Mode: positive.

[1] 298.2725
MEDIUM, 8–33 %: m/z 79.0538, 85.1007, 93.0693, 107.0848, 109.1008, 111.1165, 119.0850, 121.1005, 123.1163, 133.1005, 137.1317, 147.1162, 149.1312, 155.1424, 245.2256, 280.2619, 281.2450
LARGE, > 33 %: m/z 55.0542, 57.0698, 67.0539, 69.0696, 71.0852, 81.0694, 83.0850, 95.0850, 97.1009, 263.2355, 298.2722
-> Composition C18H36NO2+; not identified further. RT = 461 s.
Assigned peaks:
  298.2722 C18H36NO2+ (precursor)
  281.2450 C18H33O2+
  280.2619 C18H34NO+
  263.2355 C18H31O+
  245.2256 C18H29+
  155.1424 C10H19O+
  149.1312 C11H17+
  147.1162 C11H15+
  137.1317 C10H17+
  133.1005 C10H13+
  123.1163 C9H15+
  121.1005 C9H13+
  119.0850 C9H11+
  111.1165 C8H15+
  109.1008 C8H13+
  107.0848 C8H11+
  97.1009 C7H13+
  95.0850 C7H11+
  93.0693 C7H9+
  85.1007 C6H13+
  83.0850 C6H11+
  81.0694 C6H9+
  79.0538 C6H7+
  71.0852 C5H11+
  69.0696 C5H9+
  67.0539 C5H7+
  57.0698 C4H9+
  55.0542 C4H7+

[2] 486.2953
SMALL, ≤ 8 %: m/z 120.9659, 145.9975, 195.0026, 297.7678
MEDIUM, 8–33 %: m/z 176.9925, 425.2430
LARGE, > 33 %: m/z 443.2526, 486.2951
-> Lipid LPE O-18:2 (C23H46NO6P, [M+Na]+); chains and positions are not fixed. RT = 474 s.
Assigned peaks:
  486.2951 C23H46NNaO6P+ (precursor)
  443.2526 C21H41NaO6P+
  425.2430 C21H39NaO5P+
  195.0026 C3H9NaO6P+
  176.9925 C3H7NaO5P+
  145.9975 C2H6NNaO3P+

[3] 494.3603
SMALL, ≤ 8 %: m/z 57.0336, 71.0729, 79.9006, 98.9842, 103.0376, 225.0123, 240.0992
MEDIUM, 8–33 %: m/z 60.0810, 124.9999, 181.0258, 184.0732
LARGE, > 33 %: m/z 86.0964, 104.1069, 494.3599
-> Lipid LPC O-17:1 (C25H52NO6P, [M+H]+); chains and positions are not fixed. RT = 480 s.
Assigned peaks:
  494.3599 C25H53NO6P+ (precursor)
  240.0992 C8H19NO5P+
  184.0732 C5H15NO4P+
  181.0258 C5H10O5P+
  124.9999 C2H6O4P+
  104.1069 C5H14NO+
  86.0964 C5H12N+
  60.0810 C3H10N+

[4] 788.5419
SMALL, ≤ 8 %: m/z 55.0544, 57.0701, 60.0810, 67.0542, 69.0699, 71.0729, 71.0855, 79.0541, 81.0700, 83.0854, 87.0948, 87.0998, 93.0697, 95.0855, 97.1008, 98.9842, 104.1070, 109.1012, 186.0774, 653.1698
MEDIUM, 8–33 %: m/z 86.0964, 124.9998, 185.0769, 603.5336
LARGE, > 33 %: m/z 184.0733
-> [M+H]+ of PS 36:2, C42H78NO10P (rule-based lipid annotation). Only the total of carbons and double bonds is known. RT = 478 s.
Assigned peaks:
  603.5336 C39H71O4+
  95.0855 C7H11+
  81.0700 C6H9+
  69.0699 C5H9+
  67.0542 C5H7+

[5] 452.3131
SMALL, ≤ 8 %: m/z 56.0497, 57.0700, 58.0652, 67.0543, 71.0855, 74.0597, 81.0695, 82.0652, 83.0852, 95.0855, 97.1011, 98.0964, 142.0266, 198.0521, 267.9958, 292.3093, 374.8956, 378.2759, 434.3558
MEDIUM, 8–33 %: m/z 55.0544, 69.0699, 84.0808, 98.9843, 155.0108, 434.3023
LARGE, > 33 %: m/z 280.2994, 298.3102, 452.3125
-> Lipid LPE O-17:1 (C22H46NO6P, [M+H]+); chains and positions are not fixed. RT = 484 s.
Assigned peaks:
  452.3125 C22H47NO6P+ (precursor)
  434.3023 C22H45NO5P+
  378.2759 C19H41NO4P+
  298.3102 C19H40NO+
  280.2994 C19H38N+
  155.0108 C3H8O5P+
  142.0266 C2H9NO4P+
  98.9843 H4O4P+
  97.1011 C7H13+
  84.0808 C5H10N+
  69.0699 C5H9+
  58.0652 C3H8N+
  57.0700 C4H9+
  56.0497 C3H6N+
  55.0544 C4H7+

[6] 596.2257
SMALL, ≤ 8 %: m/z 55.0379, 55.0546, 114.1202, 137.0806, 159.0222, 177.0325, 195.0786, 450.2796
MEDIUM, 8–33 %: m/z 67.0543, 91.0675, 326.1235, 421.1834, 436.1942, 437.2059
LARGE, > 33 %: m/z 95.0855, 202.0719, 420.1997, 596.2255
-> Ion C26H33F3N7O4S+, likely [M+H]+ of C26H32F3N7O4S; structure open. RT = 498 s.
Assigned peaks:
  596.2255 C26H33F3N7O4S+ (precursor)
  450.2796 C25H33FN7+
  95.0855 C7H11+
  91.0675 C3H8FN2+
  67.0543 C5H7+
  55.0546 C4H7+

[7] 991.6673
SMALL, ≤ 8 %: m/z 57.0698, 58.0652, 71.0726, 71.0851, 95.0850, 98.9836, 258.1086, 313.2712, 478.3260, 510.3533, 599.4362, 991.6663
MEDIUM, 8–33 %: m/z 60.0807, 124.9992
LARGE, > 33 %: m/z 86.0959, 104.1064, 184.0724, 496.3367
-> Composition C48H101N2O14P2+; not identified further. Likely class: Glycerophospholipids. RT = 458 s.
Assigned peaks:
  991.6663 C48H101N2O14P2+ (precursor)
  184.0724 C5H15NO4P+
  104.1064 C5H14NO+
  86.0959 C5H12N+
  60.0807 C3H10N+

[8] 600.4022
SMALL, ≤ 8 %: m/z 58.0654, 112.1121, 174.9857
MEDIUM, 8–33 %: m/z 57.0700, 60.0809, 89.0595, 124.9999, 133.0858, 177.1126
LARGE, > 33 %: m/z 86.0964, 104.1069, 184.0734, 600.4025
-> [M+H]+ of LPC 24:4, C32H58NO7P (rule-based lipid annotation). Double-bond position and branching are not determined. RT = 496 s.
Assigned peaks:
  600.4025 C32H59NO7P+ (precursor)
  184.0734 C5H15NO4P+
  124.9999 C2H6O4P+
  112.1121 C7H14N+
  104.1069 C5H14NO+
  86.0964 C5H12N+
  60.0809 C3H10N+
  58.0654 C3H8N+
  57.0700 C4H9+

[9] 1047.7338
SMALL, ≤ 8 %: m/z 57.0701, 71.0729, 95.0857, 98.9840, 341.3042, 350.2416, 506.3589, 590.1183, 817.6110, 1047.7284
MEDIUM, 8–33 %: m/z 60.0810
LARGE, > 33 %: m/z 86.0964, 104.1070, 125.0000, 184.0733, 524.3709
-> Composition C52H109N2O14P2+; not identified further. RT = 494 s.
Assigned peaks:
  1047.7284 C52H109N2O14P2+ (precursor)
  184.0733 C5H15NO4P+
  125.0000 C2H6O4P+
  104.1070 C5H14NO+
  86.0964 C5H12N+
  60.0810 C3H10N+

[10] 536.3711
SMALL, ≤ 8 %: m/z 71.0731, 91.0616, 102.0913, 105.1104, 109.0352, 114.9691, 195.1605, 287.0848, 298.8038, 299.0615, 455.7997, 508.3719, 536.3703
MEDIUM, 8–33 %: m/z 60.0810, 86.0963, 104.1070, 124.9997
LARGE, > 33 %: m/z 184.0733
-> LPC 19:1, C27H54NO7P, [M+H]+; lysophosphatidylcholine by its class-specific fragments. Double-bond position and branching are not determined. RT = 475 s.
Assigned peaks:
  536.3703 C27H55NO7P+ (precursor)
  184.0733 C5H15NO4P+
  124.9997 C2H6O4P+
  104.1070 C5H14NO+
  86.0963 C5H12N+
  60.0810 C3H10N+

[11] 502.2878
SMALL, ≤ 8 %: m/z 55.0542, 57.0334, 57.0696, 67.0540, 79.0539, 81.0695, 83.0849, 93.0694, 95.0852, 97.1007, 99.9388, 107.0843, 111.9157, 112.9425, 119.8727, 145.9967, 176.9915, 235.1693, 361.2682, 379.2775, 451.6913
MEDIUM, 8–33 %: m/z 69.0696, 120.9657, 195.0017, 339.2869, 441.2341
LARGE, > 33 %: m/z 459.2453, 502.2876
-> Tentative: LPE 18:1 (C23H46NO7P, [M+Na]+). RT = 464 s.
Assigned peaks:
  502.2876 C23H46NNaO7P+ (precursor)
  459.2453 C21H41NaO7P+
  441.2341 C21H39NaO6P+
  361.2682 C21H38NaO3+
  195.0017 C3H9NaO6P+
  176.9915 C3H7NaO5P+
  145.9967 C2H6NNaO3P+

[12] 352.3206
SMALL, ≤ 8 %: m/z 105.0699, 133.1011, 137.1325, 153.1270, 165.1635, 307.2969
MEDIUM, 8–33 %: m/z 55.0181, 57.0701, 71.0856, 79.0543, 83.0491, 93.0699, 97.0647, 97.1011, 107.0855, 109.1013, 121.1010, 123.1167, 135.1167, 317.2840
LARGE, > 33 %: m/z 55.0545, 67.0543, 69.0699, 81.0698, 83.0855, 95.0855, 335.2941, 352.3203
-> Ion C22H42NO2+, likely [M+NH4]+ of C22H38O2; structure open. RT = 499 s.
Assigned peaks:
  352.3203 C22H42NO2+ (precursor)
  335.2941 C22H39O2+
  317.2840 C22H37O+
  307.2969 C21H39O+
  165.1635 C12H21+
  153.1270 C10H17O+
  137.1325 C10H17+
  135.1167 C10H15+
  133.1011 C10H13+
  123.1167 C9H15+
  121.1010 C9H13+
  109.1013 C8H13+
  107.0855 C8H11+
  105.0699 C8H9+
  97.1011 C7H13+
  97.0647 C6H9O+
  95.0855 C7H11+
  93.0699 C7H9+
  83.0855 C6H11+
  83.0491 C5H7O+
  81.0698 C6H9+
  79.0543 C6H7+
  71.0856 C5H11+
  69.0699 C5H9+
  67.0543 C5H7+
  57.0701 C4H9+
  55.0545 C4H7+
  55.0181 C3H3O+

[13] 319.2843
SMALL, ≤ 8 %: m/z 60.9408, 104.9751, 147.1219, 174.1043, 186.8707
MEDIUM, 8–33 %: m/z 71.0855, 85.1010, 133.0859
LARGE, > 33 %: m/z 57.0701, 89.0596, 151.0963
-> [M+H]+ of Triethylene Glycol Monododecyl Ether (C18H38O4); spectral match. CCCCCCCCCCCCOCCOCCOCCO The spectrum does not place double bonds or branches. RT = 498 s.
Assigned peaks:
  151.0963 C6H15O4+
  85.1010 C6H13+
  71.0855 C5H11+
  57.0701 C4H9+

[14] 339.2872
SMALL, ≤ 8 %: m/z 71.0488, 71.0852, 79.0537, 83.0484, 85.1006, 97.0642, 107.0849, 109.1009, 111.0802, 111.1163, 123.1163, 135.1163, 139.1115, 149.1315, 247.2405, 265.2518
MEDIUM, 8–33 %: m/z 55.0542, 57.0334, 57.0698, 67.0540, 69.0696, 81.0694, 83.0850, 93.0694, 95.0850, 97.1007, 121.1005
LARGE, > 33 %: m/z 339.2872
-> Ion formula probably C21H39O3+. Possibly formed in the source. RT = 458 s.
Assigned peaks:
  339.2872 C21H39O3+ (precursor)
  265.2518 C18H33O+
  247.2405 C18H31+
  149.1315 C11H17+
  135.1163 C10H15+
  123.1163 C9H15+
  121.1005 C9H13+
  111.1163 C8H15+
  111.0802 C7H11O+
  109.1009 C8H13+
  107.0849 C8H11+
  97.1007 C7H13+
  97.0642 C6H9O+
  95.0850 C7H11+
  93.0694 C7H9+
  85.1006 C6H13+
  83.0850 C6H11+
  81.0694 C6H9+
  79.0537 C6H7+
  71.0852 C5H11+
  69.0696 C5H9+
  67.0540 C5H7+
  57.0698 C4H9+
  57.0334 C3H5O+
  55.0542 C4H7+

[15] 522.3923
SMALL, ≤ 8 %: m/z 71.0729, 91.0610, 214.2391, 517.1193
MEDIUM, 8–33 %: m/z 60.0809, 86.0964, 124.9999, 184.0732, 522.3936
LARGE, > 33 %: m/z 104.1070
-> Lipid LPC O-19:1 (C27H56NO6P, [M+H]+); chains and positions are not fixed. RT = 493 s.
Assigned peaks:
  522.3936 C27H57NO6P+ (precursor)
  184.0732 C5H15NO4P+
  124.9999 C2H6O4P+
  104.1070 C5H14NO+
  86.0964 C5H12N+
  60.0809 C3H10N+

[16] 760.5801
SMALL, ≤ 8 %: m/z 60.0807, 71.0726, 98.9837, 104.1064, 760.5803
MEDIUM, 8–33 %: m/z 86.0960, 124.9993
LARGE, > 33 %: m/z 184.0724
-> Composition C42H83NO8P+; not identified further. RT = 459 s.
Assigned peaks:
  760.5803 C42H83NO8P+ (precursor)
  184.0724 C5H15NO4P+
  124.9993 C2H6O4P+
  86.0960 C5H12N+
  60.0807 C3H10N+

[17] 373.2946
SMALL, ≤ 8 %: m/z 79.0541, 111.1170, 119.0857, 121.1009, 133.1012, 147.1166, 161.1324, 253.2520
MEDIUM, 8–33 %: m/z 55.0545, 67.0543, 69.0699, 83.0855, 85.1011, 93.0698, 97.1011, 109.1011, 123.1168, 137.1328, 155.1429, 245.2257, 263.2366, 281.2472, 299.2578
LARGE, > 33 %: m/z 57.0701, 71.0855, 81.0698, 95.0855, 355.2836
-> Lipid MG 18:1;O (C21H40O5, [M+H]+); chains and positions are not fixed. RT = 472 s.
Assigned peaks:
  355.2836 C21H39O4+
  299.2578 C18H35O3+
  281.2472 C18H33O2+
  263.2366 C18H31O+
  253.2520 C17H33O+
  245.2257 C18H29+
  161.1324 C12H17+
  155.1429 C10H19O+
  147.1166 C11H15+
  137.1328 C10H17+
  133.1012 C10H13+
  123.1168 C9H15+
  121.1009 C9H13+
  119.0857 C9H11+
  111.1170 C8H15+
  109.1011 C8H13+
  97.1011 C7H13+
  95.0855 C7H11+
  93.0698 C7H9+
  85.1011 C6H13+
  83.0855 C6H11+
  81.0698 C6H9+
  79.0541 C6H7+
  71.0855 C5H11+
  69.0699 C5H9+
  67.0543 C5H7+
  57.0701 C4H9+
  55.0545 C4H7+

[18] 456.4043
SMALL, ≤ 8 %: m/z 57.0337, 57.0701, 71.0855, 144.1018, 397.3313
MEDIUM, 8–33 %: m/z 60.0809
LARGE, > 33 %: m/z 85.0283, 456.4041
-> acylcarnitine; CAR 20:0; C27H53NO4; [M+H]+. RT = 469 s.
Assigned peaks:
  456.4041 C27H54NO4+ (precursor)
  85.0283 C4H5O2+
  60.0809 C3H10N+

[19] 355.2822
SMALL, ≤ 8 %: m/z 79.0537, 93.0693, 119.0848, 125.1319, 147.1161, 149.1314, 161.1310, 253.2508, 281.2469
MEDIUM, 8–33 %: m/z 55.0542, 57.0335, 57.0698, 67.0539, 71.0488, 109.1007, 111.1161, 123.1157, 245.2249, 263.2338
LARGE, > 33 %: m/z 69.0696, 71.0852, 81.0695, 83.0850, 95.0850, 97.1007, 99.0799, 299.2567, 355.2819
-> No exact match. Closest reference: MG 16:1 ([M+H-H2O]+ 311.2581), shifted by +44.0262 (+C2H4O). That gives C21H39O4+. The link is tentative. RT = 458 s.
Assigned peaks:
  355.2819 C21H39O4+ (precursor)
  281.2469 C18H33O2+
  149.1314 C11H17+
  125.1319 C9H17+
  123.1157 C9H15+
  119.0848 C9H11+
  111.1161 C8H15+
  109.1007 C8H13+
  99.0799 C6H11O+
  97.1007 C7H13+
  95.0850 C7H11+
  93.0693 C7H9+
  83.0850 C6H11+
  81.0695 C6H9+
  79.0537 C6H7+
  71.0852 C5H11+
  71.0488 C4H7O+
  69.0696 C5H9+
  67.0539 C5H7+
  57.0698 C4H9+
  57.0335 C3H5O+
  55.0542 C4H7+

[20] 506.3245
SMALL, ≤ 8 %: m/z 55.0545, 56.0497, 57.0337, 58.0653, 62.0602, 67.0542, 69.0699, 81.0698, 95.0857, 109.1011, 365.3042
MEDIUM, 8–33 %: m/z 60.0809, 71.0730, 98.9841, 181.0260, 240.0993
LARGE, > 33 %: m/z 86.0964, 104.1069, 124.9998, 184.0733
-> Composition C25H49NO7P+; not identified further. RT = 474 s.
Assigned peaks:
  365.3042 C23H41O3+
  240.0993 C8H19NO5P+
  184.0733 C5H15NO4P+
  181.0260 C5H10O5P+
  124.9998 C2H6O4P+
  104.1069 C5H14NO+
  98.9841 H4O4P+
  86.0964 C5H12N+
  60.0809 C3H10N+

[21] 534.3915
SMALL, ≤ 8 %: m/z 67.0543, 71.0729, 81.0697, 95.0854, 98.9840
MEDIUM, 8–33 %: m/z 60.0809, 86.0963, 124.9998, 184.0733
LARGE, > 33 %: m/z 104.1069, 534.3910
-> Composition C28H57NO6P+; not identified further. RT = 484 s.
Assigned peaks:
  534.3910 C28H57NO6P+ (precursor)
  184.0733 C5H15NO4P+
  124.9998 C2H6O4P+
  104.1069 C5H14NO+
  86.0963 C5H12N+
  60.0809 C3H10N+

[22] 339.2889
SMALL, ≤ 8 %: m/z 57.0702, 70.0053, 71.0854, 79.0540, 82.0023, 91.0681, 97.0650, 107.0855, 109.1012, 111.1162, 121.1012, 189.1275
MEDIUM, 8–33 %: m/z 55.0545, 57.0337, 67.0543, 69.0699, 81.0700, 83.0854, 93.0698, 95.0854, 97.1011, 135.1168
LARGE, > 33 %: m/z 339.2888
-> Composition C21H39O3+; not identified further. RT = 487 s.
Assigned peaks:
  339.2888 C21H39O3+ (precursor)
  135.1168 C10H15+
  121.1012 C9H13+
  111.1162 C8H15+
  109.1012 C8H13+
  107.0855 C8H11+
  97.1011 C7H13+
  97.0650 C6H9O+
  95.0854 C7H11+
  93.0698 C7H9+
  83.0854 C6H11+
  81.0700 C6H9+
  79.0540 C6H7+
  71.0854 C5H11+
  69.0699 C5H9+
  67.0543 C5H7+
  57.0702 C4H9+
  57.0337 C3H5O+
  55.0545 C4H7+

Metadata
Species: Homo sapiens
Mass spectrometer: Q Exactive
Treatment: before Trikafta
Clinical group: cystic fibrosis
Project: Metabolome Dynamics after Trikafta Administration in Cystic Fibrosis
